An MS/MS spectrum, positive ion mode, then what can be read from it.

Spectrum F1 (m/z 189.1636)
strong (>30%): 189.1638 [precursor]
medium (5-30%): 79.0549 [C6H7+] 81.0703 [C6H9+] 91.0547 [C7H7+ (loss of C7H14)] 91.8980 93.0703 [C7H9+ (loss of C7H12)] 95.0859 [C7H11+ (loss of C7H10)] 105.0702 [C8H9+ (loss of C6H12)] 107.0859 [C8H11+ (loss of C6H10)] 119.0858 [C9H11+ (loss of C5H10)] 121.1014 [C9H13+ (loss of C5H8)] 133.1014 [C10H13+ (loss of C4H8)] 147.1169 [C11H15+ (loss of C3H6)] 148.0867 161.1327 [C12H17+ (loss of C2H4)] 167.0555 169.0344
weak (<5%): 67.0550 [C5H7+] 101.8916 109.1016 [C8H13+ (loss of C6H8)] 130.0289 149.0233
Call: Ion formula C14H21+; adduct and structure open. Retention time: 7.5 min.

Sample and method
Organism: Rattus norvegicus
Instrument: Q Exactive
This injection: time: time point 1; strain: Sprague Dawley; latitude and longitude as deposited: 42.06 N, 87.67 W; treatment: prebiotic diet (GOS and polydextrose); method: C18 reverse phase, positive mode, Q Exactive; material: feces; extract: methanol-water methanol-water (1:1)
Study: ONR Primary - Stool and Plasma
Keywords: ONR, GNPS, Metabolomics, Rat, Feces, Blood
